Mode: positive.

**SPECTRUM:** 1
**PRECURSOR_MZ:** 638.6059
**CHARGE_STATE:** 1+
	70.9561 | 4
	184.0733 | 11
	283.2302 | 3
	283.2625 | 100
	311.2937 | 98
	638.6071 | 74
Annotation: The ion is C40H80NO4+. (p = 0.95). Observed at 16.1 min.
Fragment ions: 283.2625: C18H35O2+; 311.2937: C20H39O2+; 638.6071: C40H80NO4+ precursor

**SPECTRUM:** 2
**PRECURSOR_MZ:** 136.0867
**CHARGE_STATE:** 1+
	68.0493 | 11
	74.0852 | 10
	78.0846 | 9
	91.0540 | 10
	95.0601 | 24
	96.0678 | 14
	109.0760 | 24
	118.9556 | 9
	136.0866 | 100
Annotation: The ion is C7H10N3+. (p = 1.00). Observed at 17.2 min.
Fragment ions: 68.0493: C4H6N+ (loss of C3H4N2); 95.0601: C5H7N2+ (loss of C2H3N); 109.0760: C6H9N2+ (loss of HCN); 136.0866: C7H10N3+ precursor

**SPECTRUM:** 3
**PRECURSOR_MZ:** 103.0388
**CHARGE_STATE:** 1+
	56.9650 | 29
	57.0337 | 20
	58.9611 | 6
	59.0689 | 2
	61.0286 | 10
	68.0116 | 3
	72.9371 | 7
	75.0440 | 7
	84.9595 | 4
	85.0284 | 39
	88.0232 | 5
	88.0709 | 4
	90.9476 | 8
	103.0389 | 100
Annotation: Likely formula C4H6O3 ([M+H]+, ion C4H7O3+). (p = 0.94). Observed at 18.1 min.
Fragment ions: 57.0337: C3H5O+ (loss of CH2O2); 61.0286: C2H5O2+ (loss of C2H2O); 75.0440: C3H7O2+ (loss of CO); 85.0284: C4H5O2+ (loss of H2O); 103.0389: C4H7O3+ precursor
Structure candidates for C4H6O3 [M+H]+, most likely first: Acetoacetic acid, CC(=O)CC(=O)O, p=0.06; O=C1CC(O)CO1, p=0.06; 3,4-dihydroxybut-3-en-2-one, CC(=O)C(O)=CO, p=0.05; other, p=0.83

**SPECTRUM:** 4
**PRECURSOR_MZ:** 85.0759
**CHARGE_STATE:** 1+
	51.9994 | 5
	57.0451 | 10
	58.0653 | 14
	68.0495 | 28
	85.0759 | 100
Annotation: The ion is C4H9N2+. (p = 1.00). Observed at 16.3 min.
Fragment ions: 57.0451: C2H5N2+ (loss of C2H4); 58.0653: C3H8N+ (loss of HCN); 68.0495: C4H6N+ (loss of NH3); 85.0759: C4H9N2+ precursor
Structure candidates for C4H8N2 [M+H]+, most likely first: 4-aminobutanenitrile, N#CCCCN, p=0.22; 3,4-dihydro-2H-pyrrol-5-amine, NC1=NCCC1, p=0.04; other, p=0.74

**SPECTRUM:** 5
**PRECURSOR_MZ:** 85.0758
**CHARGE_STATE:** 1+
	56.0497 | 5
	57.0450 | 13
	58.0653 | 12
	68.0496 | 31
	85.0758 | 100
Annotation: The ion is C4H9N2+. (p = 1.00). Observed at 15.8 min.
Fragment ions: 56.0497: C3H6N+ (loss of CH3N); 57.0450: C2H5N2+ (loss of C2H4); 58.0653: C3H8N+ (loss of HCN); 68.0496: C4H6N+ (loss of NH3); 85.0758: C4H9N2+ precursor
Structure candidates for C4H8N2 [M+H]+, most likely first: 4-aminobutanenitrile, N#CCCCN, p=0.11; 2-methylpropane-1,3-diimine, CC(C=N)C=N, p=0.04; other, p=0.85

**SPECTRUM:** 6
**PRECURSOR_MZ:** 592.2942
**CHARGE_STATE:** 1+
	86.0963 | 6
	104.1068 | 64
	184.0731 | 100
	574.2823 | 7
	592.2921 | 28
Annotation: Formula only (level 4): C31H47NO6P2, [M+H]+. Observed at 17.9 min.
Fragment ions: 86.0963: C5H12N+; 104.1068: C5H14NO+; 574.2823: C31H46NO5P2+ (loss of H2O); 592.2921: C31H48NO6P2+ precursor

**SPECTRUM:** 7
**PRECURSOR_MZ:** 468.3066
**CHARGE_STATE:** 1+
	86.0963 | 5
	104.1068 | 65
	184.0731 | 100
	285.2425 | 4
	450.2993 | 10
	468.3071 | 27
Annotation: lysophosphatidylcholine; LPC 14:0; C22H46NO7P; [M+H]+. Observed at 15.2 min.
Fragment ions: 86.0963: C5H12N+; 104.1068: C5H14NO+; 184.0731: C5H15NO4P+; 285.2425: C17H33O3+; 468.3071: C22H47NO7P+ precursor

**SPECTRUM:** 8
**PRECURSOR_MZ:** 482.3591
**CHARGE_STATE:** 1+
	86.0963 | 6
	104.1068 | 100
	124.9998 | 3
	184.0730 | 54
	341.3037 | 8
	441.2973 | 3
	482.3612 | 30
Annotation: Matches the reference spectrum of LPC O-16:0: C24H52NO6P, ion [M+H]+. Compound class: ether lysophosphatidylcholine. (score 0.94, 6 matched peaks). Observed at 15.7 min.
Fragment ions: 86.0963: C5H12N+; 104.1068: C5H14NO+; 124.9998: C2H6O4P+; 184.0730: C5H15NO4P+; 482.3612: C24H53NO6P+ precursor

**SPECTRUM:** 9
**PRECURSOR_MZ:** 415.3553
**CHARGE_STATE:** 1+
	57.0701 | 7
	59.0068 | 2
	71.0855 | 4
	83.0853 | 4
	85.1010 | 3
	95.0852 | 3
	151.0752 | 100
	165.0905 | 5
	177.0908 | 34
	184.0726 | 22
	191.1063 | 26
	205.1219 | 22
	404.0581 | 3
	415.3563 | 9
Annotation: The ion is C28H47O2+. (p = 0.99). Observed at 17.2 min.
Fragment ions: 57.0701: C4H9+; 71.0855: C5H11+; 83.0853: C6H11+; 151.0752: C9H11O2+; 165.0905: C10H13O2+; 177.0908: C11H13O2+; 191.1063: C12H15O2+; 205.1219: C13H17O2+; 415.3563: C28H47O2+ precursor
Structure candidates for C28H46O2 [M+H]+, most likely first: CC(C)=CCCC(C)CCCC(C)CCCC1(C)CCc2cc(O)c(C)c(C)c2O1, p=0.10; CC(C)=CCCC(C)CCCC(C)CCCC1(C)CCc2c(C)c(O)cc(C)c2O1, p=0.07; other, p=0.83

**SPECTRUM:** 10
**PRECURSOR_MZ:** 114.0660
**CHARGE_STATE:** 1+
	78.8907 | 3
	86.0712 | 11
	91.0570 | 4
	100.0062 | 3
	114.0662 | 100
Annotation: Likely formula C4H7N3O ([M+H]+, ion C4H8N3O+). (p = 0.98). Observed at 16.5 min.
Fragment ions: 86.0712: C3H8N3+ (loss of CO); 114.0662: C4H8N3O+ precursor
Structure candidates for C4H7N3O [M+H]+, most likely first: Creatinine, CN1CC(=O)NC1=N, p=0.30; other, p=0.70

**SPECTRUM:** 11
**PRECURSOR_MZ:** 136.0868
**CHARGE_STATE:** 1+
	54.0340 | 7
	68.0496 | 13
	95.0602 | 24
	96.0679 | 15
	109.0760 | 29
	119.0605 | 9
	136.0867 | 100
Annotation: The ion is C7H10N3+. (p = 1.00). Observed at 16.6 min.
Fragment ions: 54.0340: C3H4N+ (loss of C4H6N2); 68.0496: C4H6N+ (loss of C3H4N2); 95.0602: C5H7N2+ (loss of C2H3N); 109.0760: C6H9N2+ (loss of HCN); 119.0605: C7H7N2+ (loss of NH3); 136.0867: C7H10N3+ precursor

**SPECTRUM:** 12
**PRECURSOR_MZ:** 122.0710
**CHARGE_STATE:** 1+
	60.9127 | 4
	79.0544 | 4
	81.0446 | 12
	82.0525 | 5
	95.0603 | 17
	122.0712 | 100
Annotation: The ion is C6H8N3+. (p = 1.00). Observed at 16.0 min.
Fragment ions: 81.0446: C4H5N2+ (loss of C2H3N); 95.0603: C5H7N2+ (loss of HCN); 122.0712: C6H8N3+ precursor

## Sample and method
Organism: Homo sapiens
Material: serum (reference material SRM 971)
Method: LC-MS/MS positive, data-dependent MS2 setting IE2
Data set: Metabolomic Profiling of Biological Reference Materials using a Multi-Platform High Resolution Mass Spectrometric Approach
Tags: Metabolomics, Biofluid
MassIVE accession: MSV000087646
